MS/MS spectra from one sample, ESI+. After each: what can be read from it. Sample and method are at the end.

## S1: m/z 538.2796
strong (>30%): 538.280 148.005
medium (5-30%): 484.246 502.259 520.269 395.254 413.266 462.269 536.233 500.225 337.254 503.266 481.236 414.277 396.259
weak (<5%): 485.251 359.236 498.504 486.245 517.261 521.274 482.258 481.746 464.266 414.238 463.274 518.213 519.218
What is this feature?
Fragment formulas: 520.269 C26H43NNaO6S+, 462.269 C26H40NO4S+, 413.266 C24H38NaO4+, 148.005 C2H7NNaO3S+. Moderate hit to Taurocholic acid, CC(CCC(=O)NCCS(=O)(=O)O)C1CCC2C3C(O)CC4CC(O)CCC4(C)C3CC(O)C12C; C26H45NO7S as [M+Na]+. The formula is firmer than the structure. Belongs to Steroids and steroid derivatives. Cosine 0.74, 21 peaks. Retention 4.2 min.

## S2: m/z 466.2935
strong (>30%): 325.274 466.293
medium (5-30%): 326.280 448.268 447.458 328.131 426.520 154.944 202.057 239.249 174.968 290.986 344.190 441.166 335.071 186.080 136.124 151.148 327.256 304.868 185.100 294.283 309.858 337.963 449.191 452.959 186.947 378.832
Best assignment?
Fragments: 325.274 C20H37O3+, 151.148 C11H19+. [M+H]+ of LPE 17:1, C22H44NO7P (rule-based lipid annotation). Double-bond position and branching are not determined. Retention 7.0 min.

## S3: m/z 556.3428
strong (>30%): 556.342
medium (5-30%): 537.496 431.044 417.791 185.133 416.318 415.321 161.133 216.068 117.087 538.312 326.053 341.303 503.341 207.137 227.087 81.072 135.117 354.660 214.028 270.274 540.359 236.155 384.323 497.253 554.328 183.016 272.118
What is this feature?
LPE 24:5, C29H50NO7P, [M+H]+; lysophosphatidylethanolamine by its class-specific fragments. Double-bond position and branching are not determined. Retention 7.9 min.

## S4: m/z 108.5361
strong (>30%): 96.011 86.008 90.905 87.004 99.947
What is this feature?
No annotation. Retention 3.0 min.

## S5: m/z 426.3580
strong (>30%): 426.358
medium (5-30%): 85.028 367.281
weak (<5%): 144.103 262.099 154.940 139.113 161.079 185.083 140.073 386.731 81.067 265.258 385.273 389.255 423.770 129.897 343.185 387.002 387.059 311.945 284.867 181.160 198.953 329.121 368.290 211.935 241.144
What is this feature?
Assigned ions: 181.160 C12H21O+, 144.103 C7H14NO2+, 139.113 C9H15O+, 85.028 C4H5O2+. Ion formula C25H48NO4+; adduct and structure open. Likely class: Fatty Acyls. Retention 7.9 min.

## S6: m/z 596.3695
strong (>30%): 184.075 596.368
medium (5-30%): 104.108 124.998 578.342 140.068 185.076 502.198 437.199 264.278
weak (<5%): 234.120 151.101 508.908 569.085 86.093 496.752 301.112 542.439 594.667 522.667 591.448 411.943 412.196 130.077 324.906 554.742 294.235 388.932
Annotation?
lysophosphatidylcholine; LPC 24:6; C32H54NO7P; [M+H]+. The chain is known only by its carbons and double bonds. Retention 7.6 min.

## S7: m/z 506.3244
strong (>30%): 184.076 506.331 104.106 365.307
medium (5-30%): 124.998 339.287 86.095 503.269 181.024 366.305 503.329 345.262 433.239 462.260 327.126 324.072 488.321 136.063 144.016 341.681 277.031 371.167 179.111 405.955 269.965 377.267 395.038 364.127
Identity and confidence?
Formula only (level 4): ion C25H49NO7P+; adduct uncertain. Retention 7.8 min.

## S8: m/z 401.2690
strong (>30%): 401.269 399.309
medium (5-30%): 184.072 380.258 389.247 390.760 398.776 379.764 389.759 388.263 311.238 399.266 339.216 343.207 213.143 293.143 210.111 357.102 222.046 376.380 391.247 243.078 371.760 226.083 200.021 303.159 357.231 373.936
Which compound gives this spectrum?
No annotation. Retention 8.7 min.

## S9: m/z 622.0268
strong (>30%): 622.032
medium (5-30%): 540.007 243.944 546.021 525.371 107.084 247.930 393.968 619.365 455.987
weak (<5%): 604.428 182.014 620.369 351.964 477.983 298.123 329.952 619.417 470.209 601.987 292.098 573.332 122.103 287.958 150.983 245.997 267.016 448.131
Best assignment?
No annotation. Retention 9.1 min.

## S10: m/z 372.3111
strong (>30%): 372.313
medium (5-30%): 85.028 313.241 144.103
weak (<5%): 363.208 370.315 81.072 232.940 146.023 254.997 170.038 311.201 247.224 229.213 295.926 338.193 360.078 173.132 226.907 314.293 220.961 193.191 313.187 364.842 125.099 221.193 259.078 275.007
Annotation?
Fragment formulas: 144.103 C7H14NO2+, 85.028 C4H5O2+. Ion formula C21H42NO4+; adduct and structure open. Retention 6.7 min.

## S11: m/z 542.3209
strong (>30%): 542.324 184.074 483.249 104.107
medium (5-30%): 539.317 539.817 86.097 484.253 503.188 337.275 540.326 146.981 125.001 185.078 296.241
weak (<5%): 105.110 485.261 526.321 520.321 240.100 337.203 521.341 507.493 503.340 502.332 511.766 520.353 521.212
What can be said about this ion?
Ion formula C26H50NNaO7P+; adduct and structure open. Likely class: Glycerophospholipids. Retention 6.9 min.

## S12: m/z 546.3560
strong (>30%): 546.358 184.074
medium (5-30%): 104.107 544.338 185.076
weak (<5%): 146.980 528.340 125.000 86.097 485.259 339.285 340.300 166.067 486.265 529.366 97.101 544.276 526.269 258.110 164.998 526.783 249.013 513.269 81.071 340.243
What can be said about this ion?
C28H53NO7P+; most likely C28H52NO7P as [M+H]+. No structure assigned. Likely class: Glycerophospholipids. Retention 7.3 min.

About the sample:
Species: Mus musculus
Mass spectrometer: maXis
Treatment: poly I:C, Streptococcus
Material: fetal intestine
Study: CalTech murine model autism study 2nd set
